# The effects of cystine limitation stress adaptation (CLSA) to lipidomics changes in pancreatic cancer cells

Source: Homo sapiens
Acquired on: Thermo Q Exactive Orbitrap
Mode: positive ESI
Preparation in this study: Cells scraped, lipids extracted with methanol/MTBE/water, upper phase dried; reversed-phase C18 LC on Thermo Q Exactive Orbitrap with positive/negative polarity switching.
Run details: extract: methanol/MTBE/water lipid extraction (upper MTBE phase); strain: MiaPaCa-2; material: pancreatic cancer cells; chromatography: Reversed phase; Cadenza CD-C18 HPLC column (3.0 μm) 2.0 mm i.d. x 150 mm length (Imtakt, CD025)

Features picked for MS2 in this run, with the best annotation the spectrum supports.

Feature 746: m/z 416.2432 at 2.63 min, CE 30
57.0707	40 "C4H9+"
59.0500	24
60.0816	57 "C3H10N+"
74.0971	999 "C4H12N+"
85.1018	35
88.1127	83 "C5H14N+"
102.1282	321 "C6H16N+"
What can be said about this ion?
The ion is best explained as C24H34NO5+.

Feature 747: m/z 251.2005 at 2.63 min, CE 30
59.0500	315 "C3H7O+ loss of C13H20O"
67.0550	330 "C5H7+ loss of C11H20O2"
71.0863	283 "C5H11+ loss of C11H16O2"
81.0705	815 "C6H9+ loss of C10H18O2"
95.0860	999 "C7H11+ loss of C9H16O2"
99.0809	313 "C6H11O+ loss of C10H16O"
109.1015	488 "C8H13+ loss of C8H14O2"
125.0963	301 "C8H13O+ loss of C8H14O"
141.0910	649 "C8H13O2+ loss of C8H14"
251.2005	317 "C16H27O2+ precursor"
Identity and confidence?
The ion is C16H27O2+. Estimated probability 1.00.

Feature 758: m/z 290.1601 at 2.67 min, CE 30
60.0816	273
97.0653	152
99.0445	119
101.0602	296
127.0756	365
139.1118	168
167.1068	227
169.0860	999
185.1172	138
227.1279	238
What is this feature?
No confident match or formula.

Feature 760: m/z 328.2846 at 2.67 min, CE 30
60.0816	999 "C3H10N+"
74.0971	83 "C4H12N+"
88.1126	39
98.9847	193
102.1282	106 "C6H16N+"
Which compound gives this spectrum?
The ion is C19H38NO3+. Estimated probability 0.98.

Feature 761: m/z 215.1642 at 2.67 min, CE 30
67.0550	328 "C5H7+ loss of C7H16O3"
85.0654	109 "C5H9O+ loss of C7H14O2"
93.0704	60 "C7H9+ loss of C5H14O3"
95.0861	190 "C7H11+ loss of C5H12O3"
109.1016	999 "C8H13+ loss of C4H10O3"
119.0858	184 "C9H11+ loss of C3H12O3"
123.0806	53
137.0961	211 "C9H13O+ loss of C3H10O2"
155.1067	130 "C9H15O2+ loss of C3H8O"
173.1173	357 "C9H17O3+ loss of C3H6"
Annotation?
Ion C12H23O3+, likely [M+H]+ of C12H22O3; structure open. Estimated probability 0.96.

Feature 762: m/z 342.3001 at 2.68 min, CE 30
57.0707	45 "C4H9+"
60.0816	39
74.0971	999 "C4H12N+"
88.1127	110 "C5H14N+"
102.1282	104 "C6H16N+"
105.0339	348 "C7H5O+"
137.0962	20
163.0754	592
275.2004	40
293.2112	34
Identity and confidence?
Ion formula probably C20H40NO3+. Estimated probability 0.75.

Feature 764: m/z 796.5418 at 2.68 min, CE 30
57.0707	431 "C4H9+"
87.0447	260 "C4H7O2+"
89.0603	999 "C4H9O2+"
121.0650	105 "C8H9O+"
133.0860	508 "C6H13O3+"
147.0804	93 "C10H11O+"
165.0911	84 "C10H13O2+"
177.1123	70 "C8H17O4+"
233.1900	239 "C16H25O+"
277.2162	251 "C18H29O2+"
Annotation?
Ion C40H78NO14+, likely [M+NH4]+ of C40H74O14; structure open. Likely class: Benzene and substituted derivatives. Estimated probability 0.98.
Ranked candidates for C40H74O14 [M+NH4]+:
Triton X-100.13, CC(C)(C)CC(C)(C)c1ccc(OCCOCCOCCOCCOCCOCCOCCOCCOCCOCCOCCOCCOCCO)cc1 48%
CCCCCCCCc1ccc(OCCOCCOCCOCCOCCOCCOCCOCCOCCOCCOCCOCCOCCO)cc1 15%
not listed 37%

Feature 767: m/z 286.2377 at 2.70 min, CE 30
60.0816	275
95.0860	290 "C7H11+ loss of C9H21NO3"
109.1015	331 "C8H13+ loss of C8H19NO3"
121.1014	269 "C9H13+ loss of C7H19NO3"
125.0963	476 "C8H13O+ loss of C8H19NO2"
141.1274	337 "C9H17O+ loss of C7H15NO2"
155.1066	582 "C9H15O2+ loss of C7H17NO"
223.2057	255 "C15H27O+ loss of CH5NO2"
233.1900	284 "C16H25O+ loss of 2 H2O + NH3"
251.2005	999 "C16H27O2+ loss of H2O + NH3"
Annotation?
The ion is C16H32NO3+. Estimated probability 0.99.

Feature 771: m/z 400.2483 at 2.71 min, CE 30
60.0816	60 "C3H10N+"
71.0863	60 "C5H11+"
74.0971	96 "C4H12N+"
85.1018	40 "C6H13+"
88.1127	999 "C5H14N+"
102.1282	415 "C6H16N+"
Identity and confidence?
The ion is best explained as C24H34NO4+.

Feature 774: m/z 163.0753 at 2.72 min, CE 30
57.0707	21
89.0603	37
105.0339	999 "C7H5O+ loss of C3H6O"
163.0753	532 "C10H11O2+ precursor"
Annotation?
The ion is C10H11O2+. Estimated probability 1.00.

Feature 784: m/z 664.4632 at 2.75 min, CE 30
57.0707	394 "C4H9+"
87.0447	185 "C4H7O2+"
89.0603	999 "C4H9O2+"
121.0650	140 "C8H9O+"
133.0860	547 "C6H13O3+"
147.0805	83 "C10H11O+"
165.0911	130 "C10H13O2+"
177.1122	107 "C8H17O4+"
233.1900	255 "C16H25O+"
277.2162	281 "C18H29O2+"
What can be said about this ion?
Ion C34H66NO11+, likely [M+NH4]+ of C34H62O11; structure open. Estimated probability 0.99.
Ranked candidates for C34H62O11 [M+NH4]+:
Oxtoxynol-10, CC(C)(C)CC(C)(C)c1ccc(OCCOCCOCCOCCOCCOCCOCCOCCOCCOCCO)cc1 48%
CCCCCCCCc1ccc(OCCOCCOCCOCCOCCOCCOCCOCCOCCOCCO)cc1 10%
not listed 42%

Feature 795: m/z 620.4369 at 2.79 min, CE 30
57.0707	447 "C4H9+"
87.0447	154 "C4H7O2+"
89.0603	999 "C4H9O2+"
121.0650	181 "C8H9O+"
133.0860	636 "C6H13O3+"
147.0805	106 "C10H11O+"
165.0911	171 "C10H13O2+"
177.1122	111 "C8H17O4+"
233.1900	257 "C16H25O+"
277.2162	337 "C18H29O2+"
Best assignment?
Ion C32H62NO10+, likely [M+NH4]+ of C32H58O10; structure open. Estimated probability 0.99.
Ranked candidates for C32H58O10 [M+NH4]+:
Igepal CA, CC(C)(C)CC(C)(C)c1ccc(OCCOCCOCCOCCOCCOCCOCCOCCOCCO)cc1 48%
CCCCCCCCc1ccc(OCCOCCOCCOCCOCCOCCOCCOCCOCCO)cc1 10%
not listed 42%

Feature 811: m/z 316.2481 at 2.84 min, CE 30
60.0816	706
74.0971	474
81.0705	202 "C6H9+"
88.1127	488
102.1282	823
106.0867	237
111.0444	347 "C6H7O2+"
227.2006	242 "C14H27O2+ loss of C3H7NO2"
249.1849	646 "C16H25O2+ loss of CH9NO2"
267.1954	999 "C16H27O3+ loss of CH7NO"
Which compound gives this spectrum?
The ion is C17H34NO4+. Estimated probability 0.99.

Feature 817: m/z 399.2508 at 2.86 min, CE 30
55.0551	319 "C4H7+"
57.0707	999 "C4H9+"
59.0500	105 "C3H7O+"
83.0862	468 "C6H11+"
98.9846	175 "H4O4P+"
101.0965	851 "C6H13O+"
125.0000	78 "C2H6O4P+"
143.0104	242 "C2H8O5P+"
199.0730	736 "C6H16O5P+"
299.1618	51 "C12H28O6P+ loss of C6H12O"
What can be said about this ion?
C18H39O7P, seen as [M+H]+. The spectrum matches Tri(butoxyethyl)phosphate, CCCCOCCOP(=O)(OCCOCCCC)OCCOCCCC (MSI level 2). Belongs to Organic acids and derivatives > Organic phosphoric acids and derivatives.

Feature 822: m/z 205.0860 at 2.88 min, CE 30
57.0707	87 "C4H9+ loss of C8H4O3"
149.0233	999 "C8H5O3+ loss of C4H8"
Annotation?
The ion is C12H13O3+. Estimated probability 0.94.
Ranked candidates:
Monobutyl phthalate, CCCCOC(=O)c1ccccc1C(=O)O as [M+H-H2O]+ 30%
5-butan-2-yl-2-benzofuran-1,3-dione, CCC(C)c1ccc2c(c1)C(=O)OC2=O as [M+H]+ 9%
not listed 61%

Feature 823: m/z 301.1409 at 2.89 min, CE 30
95.0861	26 "C7H11+"
97.0653	41 "C6H9O+"
99.0445	18 "C5H7O2+"
101.0601	23 "C5H9O2+"
109.1015	13 "C8H13+ loss of C8H9NaO4"
115.0758	17 "C6H11O2+ loss of C10H11NaO2"
123.0807	13 "C8H11O+ loss of C8H11NaO3"
187.1118	12 "C13H15O+ loss of C3H7NaO3"
245.0788	22 "C12H14NaO4+ loss of C4H8"
301.1411	999 "C16H22NaO4+ precursor"
Identity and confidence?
Ion C16H22NaO4+, likely [M+Na]+ of C16H22O4; structure open. Estimated probability 0.94.
Ranked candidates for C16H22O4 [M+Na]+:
Dibutyl phthalate, CCCCOC(=O)c1ccccc1C(=O)OCCCC 30%
Dibutyl terephthalate, CCCCOC(=O)c1ccc(C(=O)OCCCC)cc1 11%
Diisobutyl phthalate, CC(C)COC(=O)c1ccccc1C(=O)OCC(C)C 6%
not listed 53%

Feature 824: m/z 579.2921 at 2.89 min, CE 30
57.0707	46 "C4H9+"
89.0603	83
90.0636	25
133.0860	39
301.1411	999 "C16H22NaO4+"
What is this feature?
The ion is C32H44NaO8+. Estimated probability 0.91.

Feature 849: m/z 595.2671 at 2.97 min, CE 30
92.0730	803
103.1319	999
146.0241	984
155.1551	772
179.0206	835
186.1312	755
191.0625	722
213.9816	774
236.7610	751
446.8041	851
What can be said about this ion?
Not annotated.

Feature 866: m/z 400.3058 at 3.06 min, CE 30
57.0707	678 "C4H9+"
89.0603	999
102.1282	126
121.0650	797 "C8H9O+"
133.0860	560
165.0911	870 "C10H13O2+"
177.1122	131
209.1172	250 "C12H17O3+ loss of C10H25NO2"
271.1539	823 "C14H23O5+ loss of C8H19N"
277.2162	106
Annotation?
The ion is C22H42NO5+. Likely class: Benzene and substituted derivatives. Estimated probability 1.00.

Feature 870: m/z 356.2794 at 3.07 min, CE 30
57.0707	919 "C4H9+"
74.0971	88
88.1126	91
89.0602	691
102.1281	383
121.0650	868 "C8H9O+"
133.0860	405
139.0754	161 "C8H11O2+"
165.0910	999 "C10H13O2+ loss of C10H25NO2"
227.1277	891 "C12H19O4+ loss of C8H19N"
What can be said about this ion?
The ion is C20H38NO4+. Likely class: Benzene and substituted derivatives. Estimated probability 1.00.
